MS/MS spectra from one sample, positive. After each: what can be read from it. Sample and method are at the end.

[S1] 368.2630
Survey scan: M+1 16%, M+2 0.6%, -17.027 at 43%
strong (>30%): 101.060 [C5H9O2+]
medium (5-30%): 59.049 [C3H7O+]
Annotation: C17H38NO7+; most likely C17H34O7 as [M+NH4]+. No structure assigned. Elutes at 241 s.
Structure candidates for C17H34O7 [M+NH4]+, most likely first: CC(=O)OCC(C)OCC(C)OCC(C)OCC(C)OCC(C)O (in silico) (8%) | CC(=O)OCCCOCCCOCCCOCCCOCCCO (in silico) (5%) | CC(=O)OC(C)COC(C)COC(C)COC(C)COC(C)CO (in silico) (3%) | something else (84%)

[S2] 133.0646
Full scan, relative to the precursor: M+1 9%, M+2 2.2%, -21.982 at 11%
strong (>30%): 105.070 [C8H9+ loss of CO] 133.065 [C9H9O+ (precursor)]
medium (5-30%): 79.054 [C6H7+ loss of C3H2O] 123.080
weak (<5%): 95.049 [C6H7O+ loss of C3H2] 103.054 [C8H7+ loss of CH2O]
Annotation: Composition C9H9O+; not identified further. Class: Benzene and substituted derivatives. Elutes at 242 s.

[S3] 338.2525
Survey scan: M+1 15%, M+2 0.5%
strong (>30%): 59.049 [C3H7O+] 101.060 [C5H9O2+]
medium (5-30%): 57.034 [C3H5O+] 87.044 [C4H7O2+] 88.047 117.091 [C6H13O2+] 133.065 [C9H9O+]
weak (<5%): 134.068
Annotation: Composition C16H36NO6+; not identified further. Elutes at 242 s.

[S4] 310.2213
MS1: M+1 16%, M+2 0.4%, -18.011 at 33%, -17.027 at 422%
strong (>30%): 101.060 [C5H9O2+]
medium (5-30%): 59.049 [C3H7O+]
Annotation: Composition C14H32NO6+; not identified further. Elutes at 243 s.

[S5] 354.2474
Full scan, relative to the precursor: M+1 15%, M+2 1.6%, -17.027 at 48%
strong (>30%): 59.049 [C3H7O+] 87.044 [C4H7O2+]
medium (5-30%): 57.034 [C3H5O+] 87.080 [C5H11O+] 117.091 [C6H13O2+]
weak (<5%): 101.060 [C5H9O2+]
Annotation: C16H36NO7+; most likely C16H32O7 as [M+NH4]+. No structure assigned. Elutes at 243 s.
Structure candidates for C16H32O7 [M+NH4]+, most likely first: CC(O)COC(C)COC(C)COC(C)COC(C)COC=O (in silico) (11%) | CC(COC(C)COC(C)COC(C)COC(C)CO)OC=O (in silico) (5%) | something else (84%)

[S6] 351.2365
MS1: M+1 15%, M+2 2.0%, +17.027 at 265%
strong (>30%): 101.060 [C5H9O2+]
medium (5-30%): 59.049 [C3H7O+]
Annotation: C17H35O7+; most likely C17H34O7 as [M+H]+. No structure assigned. Class: Organooxygen compounds. Elutes at 244 s.

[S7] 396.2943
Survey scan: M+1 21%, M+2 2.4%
strong (>30%): 101.060 [C5H9O2+]
medium (5-30%): 59.049 [C3H7O+]
Annotation: C19H42NO7+; most likely C19H38O7 as [M+NH4]+. No structure assigned. Elutes at 244 s.

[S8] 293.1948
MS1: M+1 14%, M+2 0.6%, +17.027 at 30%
strong (>30%): 101.060 [C5H9O2+ loss of C9H20O4]
medium (5-30%): 59.049 [C3H7O+]
Annotation: C14H29O6+; most likely C14H28O6 as [M+H]+. No structure assigned. Elutes at 247 s.

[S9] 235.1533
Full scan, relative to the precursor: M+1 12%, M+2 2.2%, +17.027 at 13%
strong (>30%): 101.060 [C5H9O2+ loss of C6H14O3]
medium (5-30%): 59.049 [C3H7O+ loss of C8H16O4]
Annotation: C11H23O5+; most likely C11H22O5 as [M+H]+. No structure assigned. Elutes at 248 s.

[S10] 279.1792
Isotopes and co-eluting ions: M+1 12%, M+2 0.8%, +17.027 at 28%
strong (>30%): 87.044 [C4H7O2+ loss of C9H20O4] 101.060 [C5H9O2+ loss of C8H18O4]
medium (5-30%): 59.049 [C3H7O+]
Annotation: C13H27O6+; most likely C13H26O6 as [M+H]+. No structure assigned. Elutes at 250 s.

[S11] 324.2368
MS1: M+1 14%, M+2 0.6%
strong (>30%): 59.049 [C3H7O+] 87.044 [C4H7O2+] 101.060 [C5H9O2+] 115.075 [C6H11O2+]
medium (5-30%): 57.034 [C3H5O+] 69.070 [C5H9+] 97.065 [C6H9O+] 103.075 [C5H11O2+] 117.091 [C6H13O2+]
weak (<5%): 87.080 [C5H11O+]
Annotation: Best ion formula, uncertain: C15H34NO6+. Elutes at 252 s.

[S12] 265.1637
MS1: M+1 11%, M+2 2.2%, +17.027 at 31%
strong (>30%): 59.049 [C3H7O+] 87.044 [C4H7O2+ loss of C8H18O4]
medium (5-30%): 73.028 [C3H5O2+ loss of C9H20O4] 73.065 [C4H9O+ loss of C8H16O5] 103.075 [C5H11O2+ loss of C7H14O4]
weak (<5%): 57.034 [C3H5O+]
Annotation: Composition C12H25O6+; not identified further. Elutes at 253 s.

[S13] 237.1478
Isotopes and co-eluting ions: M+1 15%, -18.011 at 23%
strong (>30%): 149.060 [C9H9O2+ loss of C5H12O] 219.138 [C14H19O2+ loss of H2O]
medium (5-30%): 59.049 [C3H7O+ loss of C11H14O2] 69.070 [C5H9+ loss of C9H12O3] 121.028 [C7H5O2+ loss of C7H16O]
Annotation: Composition C14H21O3+; not identified further. Elutes at 253 s.

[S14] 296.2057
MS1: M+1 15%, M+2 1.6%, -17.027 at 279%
strong (>30%): 101.060 [C5H9O2+ loss of C8H21NO4]
medium (5-30%): 59.049 [C3H7O+] 87.044 [C4H7O2+] 103.075 [C5H11O2+ loss of C8H19NO4]
Annotation: C13H30NO6+; most likely C13H26O6 as [M+NH4]+. No structure assigned. Elutes at 254 s.

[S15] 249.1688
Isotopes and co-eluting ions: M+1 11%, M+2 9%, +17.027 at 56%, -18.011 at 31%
strong (>30%): 59.049 [C3H7O+ loss of C9H18O4] 97.065 [C6H9O+ loss of C6H16O4] 115.075 [C6H11O2+ loss of C6H14O3]
medium (5-30%): 57.034 [C3H5O+ loss of C9H20O4] 69.070 [C5H9+ loss of C7H16O5] 75.044 [C3H7O2+ loss of C9H18O3] 87.080 [C5H11O+ loss of C7H14O4]
Annotation: C12H25O5+; most likely C12H24O5 as [M+H]+. No structure assigned. Class: Organooxygen compounds. Elutes at 257 s.

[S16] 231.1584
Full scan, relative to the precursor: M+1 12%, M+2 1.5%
strong (>30%): 57.034 [C3H5O+ loss of C9H18O3] 69.070 [C5H9+ loss of C7H14O4] 97.065 [C6H9O+ loss of C6H14O3] 115.075 [C6H11O2+ loss of C6H12O2]
medium (5-30%): 55.055 [C4H7+ loss of C8H16O4] 59.049 [C3H7O+ loss of C9H16O3] 75.044 [C3H7O2+ loss of C9H16O2] 79.054 [C6H7+ loss of C6H16O4] 87.080 [C5H11O+ loss of C7H12O3]
Annotation: Composition C12H23O4+; not identified further. Elutes at 260 s.

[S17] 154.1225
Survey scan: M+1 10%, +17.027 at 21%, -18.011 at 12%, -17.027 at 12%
strong (>30%): 112.112 [C7H14N+ loss of C2H2O] 154.123 [C9H16NO+ (precursor)]
medium (5-30%): 70.065 [C4H8N+ loss of C5H8O] 72.081 [C4H10N+ loss of C5H6O] 83.049 [C5H7O+ loss of C4H9N] 112.076 [C6H10NO+ loss of C3H6]
Annotation: Best ion formula, uncertain: C9H16NO+. Elutes at 261 s.

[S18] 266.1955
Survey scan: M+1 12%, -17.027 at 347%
strong (>30%): 59.049 [C3H7O+] 87.044 [C4H7O2+ loss of C8H21NO3] 88.047 101.060 [C5H9O2+ loss of C7H19NO3]
medium (5-30%): 60.053 89.060 [C4H9O2+ loss of C8H19NO3] 97.065 [C6H9O+ loss of C6H19NO4] 102.063 115.075 [C6H11O2+ loss of C6H17NO3] 150.063
Annotation: C12H28NO5+; most likely C12H24O5 as [M+NH4]+. No structure assigned. Elutes at 262 s.

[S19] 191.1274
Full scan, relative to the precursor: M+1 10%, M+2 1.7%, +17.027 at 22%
strong (>30%): 59.049 [C3H7O+ loss of C6H12O3]
medium (5-30%): 57.034 [C3H5O+ loss of C6H14O3] 75.044 [C3H7O2+ loss of C6H12O2] 97.065 [C6H9O+ loss of C3H10O3] 115.075 [C6H11O2+ loss of C3H8O2]
Annotation: C9H19O4+; most likely C9H18O4 as [M+H]+. No structure assigned. Elutes at 266 s.

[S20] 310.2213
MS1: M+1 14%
strong (>30%): 59.049 [C3H7O+] 101.060 [C5H9O2+] 103.075 [C5H11O2+] 115.075 [C6H11O2+ loss of C8H21NO4]
medium (5-30%): 57.034 [C3H5O+] 69.070 [C5H9+] 97.065 [C6H9O+]
weak (<5%): 75.044 [C3H7O2+] 87.080 [C5H11O+]
Annotation: Composition C14H32NO6+; not identified further. Class: Organooxygen compounds. Elutes at 267 s.

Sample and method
Species: Mus musculus
Mass spectrometer: Thermo Exactive Plus Orbitrap
Run details: genotype: wild type; method: HILIC, positive mode; treatment: cystine starvation; material: bone marrow-derived macrophages; time: 9 h; chromatography: HILIC; XBridge BEH Amide (150 x 2.1mm, 2.5um)
Study: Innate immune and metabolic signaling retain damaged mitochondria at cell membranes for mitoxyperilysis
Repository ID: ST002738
